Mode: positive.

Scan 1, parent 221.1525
strong (>30%): 221.1532 [C14H21O2+ (precursor)] 203.1428 [C14H19O+] 185.1323 [C14H17+] 175.1480 [C13H19+] 119.0855 [C9H11+] 93.0698 [C7H9+]
medium (5-30%): 175.1124 [C12H15O+] 175.0754 161.1325 [C12H17+] 161.0961 [C11H13O+] 161.0596 159.1165 [C12H15+] 157.1010 [C12H13+] 147.1167 [C11H15+] 143.0853 [C11H11+] 139.9238 139.0753 [C8H11O2+] 137.0956 [C9H13O+] 135.0801 [C9H11O+] 133.1009 [C10H13+] 123.0804 [C8H11O+] 121.1011 [C9H13+] 121.0646 [C8H9O+] 117.0698 [C9H9+] 111.0803 [C7H11O+] 109.0648 [C7H9O+] 107.0855 [C8H11+] 105.0698 [C8H9+] 99.0804 [C6H11O+] 95.0855 [C7H11+] 91.0540 [C7H7+] 85.0649 [C5H9O+] 83.0854 [C6H11+] 81.0698 [C6H9+] 79.0542 [C6H7+] 67.0542 [C5H7+]
The ion is C14H21O2+. Confidence 1.00. Observed at 4.4 min.

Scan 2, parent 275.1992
strong (>30%): 275.2003 [C18H27O2+ (precursor)] 147.1168 [C11H15+] 133.1011 [C10H13+] 105.0698 [C8H9+]
medium (5-30%): 257.1911 239.1792 [C18H23+] 229.1957 [C17H25+] 228.1952 197.1329 [C15H17+] 185.1322 [C14H17+] 173.1323 [C13H17+] 161.1326 [C12H17+] 159.1169 [C12H15+] 157.1009 [C12H13+] 149.0961 [C10H13O+] 145.1013 [C11H13+] 131.0851 [C10H11+] 121.1013 [C9H13+] 119.0852 [C9H11+] 109.1011 [C8H13+] 107.0853 [C8H11+] 107.0489 [C7H7O+] 95.0855 [C7H11+] 93.0698 [C7H9+] 91.0544 [C7H7+] 83.0855 [C6H11+] 81.0698 [C6H9+] 73.0284 [C3H5O2+] 69.0699 [C5H9+] 67.0544 [C5H7+] 55.0546 [C4H7+]
weak (<5%): 221.1535 [C14H21O2+] 203.1436 [C14H19O+] 187.1485 [C14H19+] 135.0805 [C9H11O+] 79.0541 [C6H7+]
The ion is C18H27O2+. Likely class: Fatty Acyls. Confidence 1.00. Observed at 4.4 min.

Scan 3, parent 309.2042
strong (>30%): 291.1954 [C18H27O3+] 273.1843 [C18H25O2+] 163.1115 [C11H15O+] 149.0957 [C10H13O+] 145.1013 [C11H13+] 133.1006 [C10H13+] 131.0859 [C10H11+] 125.0960 [C8H13O+] 123.0805 [C8H11O+] 121.1011 [C9H13+] 119.0855 [C9H11+] 109.0648 [C7H9O+] 107.0856 [C8H11+] 105.0698 [C8H9+] 99.0803 [C6H11O+] 95.0853 [C7H11+] 93.0698 [C7H9+] 81.0699 [C6H9+] 67.0545 [C5H7+] 57.0338
medium (5-30%): 255.1743 [C18H23O+] 217.1586 175.1115 [C12H15O+] 173.1326 [C13H17+] 161.0965 [C11H13O+] 159.1169 [C12H15+] 157.1013 147.1165 [C11H15+] 135.1168 [C10H15+] 135.0803 [C9H11O+] 109.1013 [C8H13+] 107.0491 [C7H7O+] 97.1012 [C7H13+] 97.0647 [C6H9O+] 83.0855 [C6H11+] 79.0543 [C6H7+]
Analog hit: FA 18:2;O3 | [M+H-2H2O]+ | delta +15.9949 | +O. That gives C18H29O4+. The formula is firmer than the structure. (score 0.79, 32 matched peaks). Observed at 4.4 min.

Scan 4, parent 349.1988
strong (>30%): 349.1987 [C20H29O5+ (precursor)] 303.1954 [C19H27O3+] 285.1845 [C19H25O2+] 257.1896 [C18H25O+]
medium (5-30%): 331.1913 [C20H27O4+] 239.1802 [C18H23+] 151.0755 [C9H11O2+] 121.1008 [C9H13+] 109.1014 [C8H13+] 107.0854 [C8H11+] 95.0854 [C7H11+] 81.0702 [C6H9+]
weak (<5%): 313.1803 303.1696 229.1960 175.1117 167.1069 167.0709 163.1119 [C11H15O+] 161.0960 159.1167 153.0912 149.0967 145.1018 135.1172 135.0808 [C9H11O+] 125.0957 119.0855 109.0651 [C7H9O+] 107.0491 93.0698 [C7H9+]
Likely formula C20H28O5 ([M+H]+, ion C20H29O5+). Confidence 0.93. Observed at 4.5 min.
Possible structures for C20H28O5 [M+H]+ (probability): Gibberellin A53, C=C1CC23CC1(O)CCC2C1(C)CCCC(C)(C(=O)O)C1C3C(=O)O, p=0.14; C=C1C(=O)OC23CCC4C(C)(C(=O)O)CCCC4(C)C2CCC1(O)C3, p=0.09; something else, p=0.77

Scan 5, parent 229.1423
strong (>30%): 229.1428 [C12H21O4+ (precursor)] 155.1065 [C9H15O2+] 137.0960 [C9H13O+] 119.0854 [C9H11+] 109.1011 [C8H13+] 95.0854 [C7H11+]
medium (5-30%): 209.0599 188.0003 164.9843 115.0866 113.0596 [C6H9O2+] 101.0595 [C5H9O2+] 99.0440 [C5H7O2+] 93.0698 [C7H9+] 91.0541 [C7H7+] 85.0283 [C4H5O2+] 71.0492 [C4H7O+] 69.0336 [C4H5O+] 67.0543 [C5H7+] 57.0338 [C3H5O+] 55.0545 [C4H7+]
weak (<5%): 127.1116 113.9637 69.0700
Likely formula C12H20O4 ([M+H]+, ion C12H21O4+). Confidence 0.94. Observed at 4.5 min.

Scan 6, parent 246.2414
strong (>30%): 246.2425 [C14H32NO2+ (precursor)] 228.2320 [C14H30NO+]
medium (5-30%): 111.1167 [C8H15+] 97.1011 [C7H13+] 83.0854 [C6H11+] 74.0600 [C3H8NO+] 69.0699 [C5H9+] 62.0602 [C2H8NO+]
weak (<5%): 223.0667 88.0755 85.1011 [C6H13+] 57.0702 [C4H9+] 55.0545 [C4H7+]
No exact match. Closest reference: N-(10-hydroxy-10-methylundecyl)acetamide, CC(=O)NCCCCCCCCCC(C)(C)O ([M+H]+ 244.2271), shifted by +2.0157 (+H2). Ion C14H32NO2+, neutral C14H31NO2. The scaffold is a hypothesis. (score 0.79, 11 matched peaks). Observed at 4.5 min.

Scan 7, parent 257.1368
strong (>30%): 183.1014 [C10H15O3+] 181.0858 [C10H13O3+] 180.0780 [C10H12O3+•] 168.0781 [C9H12O3+•] 151.0754 [C9H11O2+]
medium (5-30%): 221.1166 [C13H17O3+] 209.1169 [C12H17O3+] 195.1023 [C11H15O3+] 193.1225 [C12H17O2+] 175.1482 171.0218 165.0908 [C10H13O2+] 123.0802 [C8H11O+] 121.0647 [C8H9O+] 113.0709 112.0756 95.0491 [C6H7O+] 57.0338 [C3H5O+]
weak (<5%): 193.1584 133.1014 [C10H13+] 119.0857 [C9H11+] 93.0699 [C7H9+]
Likely formula C13H20O5 ([M+H]+, ion C13H21O5+). Confidence 0.99. Observed at 4.6 min.

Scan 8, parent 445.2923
strong (>30%): 427.2835 [C27H39O4+] 417.1690 253.0853 133.0646 [C9H9O+]
medium (5-30%): 427.1580 409.2744 [C27H37O3+] 399.1567 391.2624 [C27H35O2+] 331.2258 [C21H31O3+] 321.1103 295.0970 287.2010 [C19H27O2+] 285.1846 [C19H25O2+] 269.1891 [C19H25O+] 267.1738 [C19H23O+] 267.1006 265.0853 251.1788 [C19H23+] 247.1688 [C16H23O2+] 179.1062 [C11H15O2+] 171.1161 [C13H15+] 161.0960 [C11H13O+] 147.1166 [C11H15+] 145.1013 [C11H13+] 125.0963 [C8H13O+] 123.0804 [C8H11O+] 121.1013 [C9H13+] 121.0647 [C8H9O+] 109.0647 [C7H9O+] 107.0856 [C8H11+] 107.0490 [C7H7O+] 105.0696 [C8H9+] 95.0855 [C7H11+] 95.0492 [C6H7O+] 85.0647 [C5H9O+] 81.0698 [C6H9+]
The ion is C27H41O5+. Confidence 1.00. Observed at 4.6 min.

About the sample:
Organism: Capra hircus
MS platform: Q Exactive
Preparation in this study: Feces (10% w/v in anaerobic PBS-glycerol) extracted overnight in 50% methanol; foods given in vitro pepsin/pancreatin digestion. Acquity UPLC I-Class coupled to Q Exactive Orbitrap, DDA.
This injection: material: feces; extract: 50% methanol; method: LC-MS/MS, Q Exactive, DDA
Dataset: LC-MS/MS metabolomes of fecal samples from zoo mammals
Tags: Feces
